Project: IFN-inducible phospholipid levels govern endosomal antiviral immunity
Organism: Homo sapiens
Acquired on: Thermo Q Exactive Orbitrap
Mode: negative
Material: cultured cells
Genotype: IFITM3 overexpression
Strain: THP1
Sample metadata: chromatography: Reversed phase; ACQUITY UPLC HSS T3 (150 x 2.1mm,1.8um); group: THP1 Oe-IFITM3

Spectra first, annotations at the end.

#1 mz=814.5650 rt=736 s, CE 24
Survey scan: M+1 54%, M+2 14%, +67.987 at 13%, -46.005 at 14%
S (>25%) at m/z 740.5269 [C41H75NO8P- (C3H6O2 lost)]; 279.2336 [C18H31O2-]; 277.2182 [C18H29O2-]; 255.2340 [C16H31O2-]; 253.2182 [C16H29O2-].
M (5-25%) at m/z 741.5263; 649.8340; 504.9466; 480.3130; 305.2480; 281.2488 [C18H33O2-]; 280.2361; 278.2223; 254.2211; 251.2024 [C16H27O2-]; 92.0766; 92.0720 [C3H10NO2-]; 61.9871; 59.0124.
W (<5%) at m/z 625.1765; 512.7993; 172.1060.
#2 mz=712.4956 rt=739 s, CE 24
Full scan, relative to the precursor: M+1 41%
S (>25%) at m/z 277.2181 [C18H29O2-]; 255.2325; 253.2185 [C16H29O2-].
M (5-25%) at m/z 712.4892 [C39H71NO8P- precursor]; 279.2331 [C18H31O2-]; 278.2218; 92.0737; 61.9869.
W (<5%) at m/z 620.0337; 256.2364; 254.2216; 140.0108.
#3 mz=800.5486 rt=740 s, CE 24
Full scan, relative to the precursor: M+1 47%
S (>25%) at m/z 279.2338 [C18H31O2-]; 277.2180 [C18H29O2-]; 255.2337 [C16H31O2-].
M (5-25%) at m/z 741.5302; 740.5272 [C41H75NO8P- (C2H4O2 lost)]; 480.3116 [C23H47NO7P-]; 281.2491 [C18H33O2-]; 280.2376; 278.2212; 253.2178 [C16H29O2-].
W (<5%) at m/z 256.2371; 251.2026 [C16H27O2-]; 83.0237.
#4 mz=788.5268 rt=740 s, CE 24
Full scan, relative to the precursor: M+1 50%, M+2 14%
S (>25%) at m/z 327.2339 [C22H31O2-]; 281.2498 [C18H33O2-]; 279.2342 [C18H31O2-]; 253.2185 [C16H29O2-]; 92.0740.
M (5-25%) at m/z 728.5453; 714.5127; 481.7092; 478.2944 [C23H45NO7P-]; 419.2566 [C21H40O6P-]; 329.2504; 328.2366; 301.2182 [C20H29O2-]; 283.2678; 283.2414; 267.2344 [C17H31O2-]; 255.2339 [C16H31O2-]; 252.2050; 251.2019 [C16H27O2-]; 241.2183 [C15H29O2-]; 229.1957; 187.2236; 140.1287; 140.0113 [C2H7NO4P-]; 108.8781; 78.9576; 61.9869; 59.0125.
#5 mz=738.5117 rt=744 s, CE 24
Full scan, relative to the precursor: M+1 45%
S (>25%) at m/z 281.2492 [C18H33O2-]; 279.2338 [C18H31O2-]; 277.2181 [C18H29O2-].
M (5-25%) at m/z 738.5044 [C41H73NO8P- precursor]; 478.2967; 282.2520; 280.2376; 278.2210; 227.2014 [C14H27O2-]; 92.0735; 61.9870.
W (<5%) at m/z 277.1876; 255.2348; 241.2185 [C15H29O2-]; 140.0102.
#6 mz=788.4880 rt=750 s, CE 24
S (>25%) at m/z 327.2335 [C22H31O2-]; 301.2182 [C20H29O2-]; 281.2496 [C18H33O2-]; 279.2339 [C18H31O2-]; 253.2187 [C16H29O2-].
M (5-25%) at m/z 729.5231; 728.5296; 721.5016; 720.5007 [C41H71NO7P- (CHNaO2 lost)]; 478.2896; 436.2843; 328.2367; 302.2227; 283.2681; 283.2411; 267.2336 [C17H31O2-]; 257.2277 [C19H29-]; 255.2332 [C16H31O2-]; 254.2201; 251.2022 [C16H27O2-]; 241.2173 [C15H29O2-]; 152.9950; 92.0733; 61.9870; 59.0125.
W (<5%) at m/z 437.2699 [C28H37O4-]; 282.2519; 78.9576.
#7 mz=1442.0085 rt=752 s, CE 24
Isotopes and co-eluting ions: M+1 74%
S (>25%) at m/z 720.4989; 301.2183.
M (5-25%) at m/z 1359.5874; 1099.4226; 1059.5370; 997.7845; 721.4999; 436.2849 [C21H43NO6P-]; 382.1905; 336.1623 [C21H22NO3-]; 330.1489 [C15H25NO5P-]; 302.2214; 257.2280 [C19H29-]; 244.2022.
#8 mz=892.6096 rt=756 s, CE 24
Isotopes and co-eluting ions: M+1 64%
S (>25%) at m/z 818.5763; 329.2492 [C22H33O2-]; 281.2497 [C18H33O2-]; 146.9648; 92.0773; 92.0718 [C3H10NO2-].
M (5-25%) at m/z 358.9924; 283.2665; 276.0173; 229.8445; 220.9222; 218.8379; 192.2274; 133.9885; 83.0237; 78.0348 [C5H4N-].
#9 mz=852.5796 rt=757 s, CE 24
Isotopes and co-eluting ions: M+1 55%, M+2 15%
S (>25%) at m/z 792.5573 [C45H79NO8P- (C2H4O2 lost)]; 329.2495 [C22H33O2-]; 303.2342 [C20H31O2-]; 281.2493 [C18H33O2-]; 255.2339 [C16H31O2-].
M (5-25%) at m/z 793.5596; 743.1726; 506.3276 [C25H49NO7P-]; 480.3084; 330.2519; 305.2511; 304.2371; 301.2180 [C20H29O2-]; 285.2582; 282.2521; 279.2341 [C18H31O2-]; 224.0713 [C14H10NO2-]; 168.0423; 92.0759; 61.9870.
W (<5%) at m/z 755.6825; 622.9339; 221.8457.
#10 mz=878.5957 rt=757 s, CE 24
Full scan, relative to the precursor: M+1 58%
S (>25%) at m/z 819.5791 [C47H82NO8P-•]; 329.2497 [C22H33O2-]; 281.2493 [C18H33O2-].
M (5-25%) at m/z 818.5672; 741.6110; 700.5626; 699.5609 [C47H73NO3-•]; 530.2600; 330.2533; 282.2549; 281.9209; 158.9760; 143.9966; 112.9849; 97.0759; 61.9869.
#11 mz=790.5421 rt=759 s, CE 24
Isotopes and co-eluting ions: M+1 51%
S (>25%) at m/z 329.2495 [C22H33O2-]; 281.2494 [C18H33O2-].
M (5-25%) at m/z 790.5414 [C45H77NO8P- precursor]; 730.5725; 721.4943; 478.2960 [C23H45NO7P-]; 330.2521; 302.2215; 301.2183 [C20H29O2-]; 285.2591 [C21H33-]; 282.2520; 279.2341 [C18H31O2-]; 267.2336 [C17H31O2-]; 255.2331 [C16H31O2-]; 254.2211; 253.2172 [C16H29O2-]; 140.0112 [C2H7NO4P-]; 92.0724 [C3H10NO2-]; 61.9870.
W (<5%) at m/z 729.5229 [C44H74O6P- (CH3NO2 lost)]; 436.2859 [C28H38NO3-]; 277.2192; 268.2350; 251.2019 [C16H27O2-]; 241.2176 [C15H29O2-]; 196.0380 [C5H11NO5P-].
#12 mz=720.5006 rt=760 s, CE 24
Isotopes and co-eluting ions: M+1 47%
S (>25%) at m/z 301.2182 [C20H29O2-].
M (5-25%) at m/z 720.5001 [C41H71NO7P- precursor]; 436.2847 [C21H43NO6P-]; 418.2742 [C21H41NO5P-]; 302.2214; 257.2281 [C19H29-].
W (<5%) at m/z 437.2883; 258.2308.
#13 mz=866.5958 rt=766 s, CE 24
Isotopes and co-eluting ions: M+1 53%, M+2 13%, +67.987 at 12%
S (>25%) at m/z 793.5543; 792.5601; 329.2499 [C22H33O2-]; 303.2343 [C20H31O2-]; 301.2186 [C20H29O2-]; 281.2491 [C18H33O2-]; 255.2334 [C16H31O2-].
M (5-25%) at m/z 820.5820; 819.5864; 603.7181; 548.9069; 330.2517; 283.2654 [C18H35O2-]; 115.0440; 102.8781; 92.0723 [C3H10NO2-]; 61.9871.
#14 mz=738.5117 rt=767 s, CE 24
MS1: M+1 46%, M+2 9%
S (>25%) at m/z 687.5475; 303.2339 [C20H31O2-]; 255.2332 [C16H31O2-].
M (5-25%) at m/z 738.5070 [C41H73NO8P- precursor]; 688.5457; 662.6033; 605.0315; 304.2366; 281.2489 [C18H33O2-]; 279.2333 [C18H31O2-]; 277.2181 [C18H29O2-]; 275.2031 [C18H27O2-]; 259.2444 [C19H31-]; 256.2382; 168.0428 [C4H11NO4P-]; 140.0105; 92.0769; 92.0722 [C3H10NO2-]; 61.9871.
W (<5%) at m/z 152.1943; 78.9576.
#15 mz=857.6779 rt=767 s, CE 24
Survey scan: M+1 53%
S (>25%) at m/z 798.6640; 797.6558 [C46H90N2O6P- (C2H4O2 lost)]; 168.0426 [C4H11NO4P-]; 127.0004; 89.0230; 61.9869.
M (5-25%) at m/z 690.4485; 688.3831; 648.7870; 648.6318 [C42H82NO3-]; 475.1310; 329.2512; 281.2490 [C18H33O2-]; 234.2154; 119.0340; 113.0229; 101.0232; 99.0083 [C4H3O3-]; 92.0774; 92.0721 [C3H10NO2-]; 71.0125.
#16 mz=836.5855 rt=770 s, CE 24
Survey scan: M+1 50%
S (>25%) at m/z 776.5629 [C45H79NO7P- (C2H4O2 lost)]; 327.2343 [C22H31O2-]; 301.2172 [C20H29O2-]; 92.0724 [C3H10NO2-]; 61.9871.
M (5-25%) at m/z 788.9029; 777.5539; 748.3557; 255.2328 [C16H31O2-]; 127.1247; 102.9552; 92.0777.
#17 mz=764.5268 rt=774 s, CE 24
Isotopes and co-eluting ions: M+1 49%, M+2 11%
S (>25%) at m/z 301.2182 [C20H29O2-]; 283.2650 [C18H35O2-]; 61.9871.
M (5-25%) at m/z 764.5267 [C43H75NO8P- precursor]; 688.5507; 480.3107 [C23H47NO7P-]; 303.2338 [C20H31O2-]; 302.2215; 284.2685; 281.2500 [C18H33O2-]; 257.2283 [C19H29-]; 255.2336 [C16H31O2-]; 227.2019 [C14H27O2-]; 196.0376 [C5H11NO5P-]; 140.0111.
W (<5%) at m/z 689.5529.
#18 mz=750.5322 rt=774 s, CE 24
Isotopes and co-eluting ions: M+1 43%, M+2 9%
S (>25%) at m/z 689.5527; 688.5500; 255.2335 [C16H31O2-]; 227.2019 [C14H27O2-].
M (5-25%) at m/z 691.5109; 690.5056; 301.2184 [C20H29O2-]; 256.2367; 228.2057; 168.0428 [C4H11NO4P-]; 78.9577.
W (<5%) at m/z 687.5390; 480.3114 [C23H47NO7P-]; 61.9869.
#19 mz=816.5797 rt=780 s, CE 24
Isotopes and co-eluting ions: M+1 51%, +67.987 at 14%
S (>25%) at m/z 742.5419 [C41H77NO8P- (C3H6O2 lost)]; 281.2495 [C18H33O2-]; 279.2337 [C18H31O2-]; 255.2335 [C16H31O2-]; 253.2179 [C16H29O2-].
M (5-25%) at m/z 743.5472; 480.3106 [C23H47NO7P-]; 280.2368; 112.9846; 59.0125.
W (<5%) at m/z 256.2379; 254.2220.
#20 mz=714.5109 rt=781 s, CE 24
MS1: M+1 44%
S (>25%) at m/z 281.2495 [C18H33O2-]; 279.2338 [C18H31O2-]; 255.2336 [C16H31O2-]; 253.2178 [C16H29O2-].
M (5-25%) at m/z 714.5103 [C39H73NO8P- precursor]; 280.2370; 254.2208.
W (<5%) at m/z 452.2802 [C21H43NO7P-]; 256.2368; 196.0381 [C5H11NO5P-]; 140.0111.
#21 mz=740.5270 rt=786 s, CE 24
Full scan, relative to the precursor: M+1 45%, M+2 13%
S (>25%) at m/z 281.2495 [C18H33O2-]; 279.2337 [C18H31O2-].
M (5-25%) at m/z 740.5263 [C41H75NO8P- precursor]; 305.2498 [C20H33O2-]; 282.2532; 280.2371.
W (<5%) at m/z 478.2959 [C23H45NO7P-]; 140.0110.
#22 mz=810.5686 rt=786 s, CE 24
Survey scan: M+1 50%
S (>25%) at m/z 751.5505; 750.5471 [C43H77NO7P- (C2H4O2 lost)]; 303.2336 [C20H31O2-]; 301.2180 [C20H29O2-]; 281.2484 [C18H33O2-]; 279.2339 [C18H31O2-]; 92.0755.
M (5-25%) at m/z 748.5242; 632.0365; 614.5830; 607.6780; 568.8041; 329.2500 [C22H33O2-]; 304.2397; 280.2372; 257.2287 [C19H29-]; 118.9162; 101.0230; 61.9870; 59.0126.

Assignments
1 (814.5650): [M+CH3COO]- of PC 34:3, C42H78NO8P (rule-based lipid annotation). Sum composition; the individual chains are not resolved.
2 (712.4956): phosphatidylethanolamine; PE 34:3; C39H72NO8P; [M-H]-.
3 (800.5486): Lipid: PC 34:3 (C42H78NO8P, [M+HCOO]-).
4 (788.5268): PE 18:1_22:6, C45H76NO8P, [M-H]-; phosphatidylethanolamine by its class-specific fragments.
5 (738.5117): C41H73NO8P-; most likely C41H74NO8P as [M-H]-. No structure assigned. Likely class: Glycerophospholipids. Estimated probability 0.95.
6 (788.4880): Lipid PE O-36:6 (C41H72NO7P, [M-H+HCOONa]-); chains and positions are not fixed. This ion alone may not settle the call. Estimated probability 0.93.
7 (1442.0085): The ion is C82H143N2O14P2-. Likely class: Glycerophospholipids. This ion alone may not settle the call.
8 (892.6096): phosphatidylcholine; PC 18:1_22:5; C48H84NO8P; [M+CH3COO]-.
9 (852.5796): [M+HCOO]- of PC 38:5, C46H82NO8P (rule-based lipid annotation).
10 (878.5957): The ion is C49H85NO10P-. Likely class: Glycerophospholipids.
11 (790.5421): Level 3: PE 18:1_22:5 | C45H78NO8P | [M-H]-.
12 (720.5006): The ion is C41H71NO7P-. Likely class: Glycerophospholipids.
13 (866.5958): [M+CH3COO]- of PC 38:5, C46H82NO8P (rule-based lipid annotation).
14 (738.5117): The ion is C41H73NO8P-. Likely class: Glycerophospholipids.
15 (857.6779): Level 3: SM 42:2;O2 | C47H93N2O6P | [M+HCOO]-.
16 (836.5855): The ion is C47H83NO9P-. Likely class: Glycerophospholipids. Estimated probability 0.95.
17 (764.5268): PE 18:0_20:5, C43H76NO8P, [M-H]-; phosphatidylethanolamine by its class-specific fragments.
18 (750.5322): phosphatidylcholine; PC 14:0_16:0; C38H76NO8P; [M+HCOO]-.
19 (816.5797): Level 3: PC 34:2 | C42H80NO8P | [M+CH3COO]-.
20 (714.5109): phosphatidylethanolamine; PE 34:2; C39H74NO8P; [M-H]-.
21 (740.5270): Head-group and chain ions give phosphatidylethanolamine: PE 18:1_18:2, C41H76NO8P, [M-H]-.
22 (810.5686): The ion is C45H81NO9P-. Likely class: Glycerophospholipids.
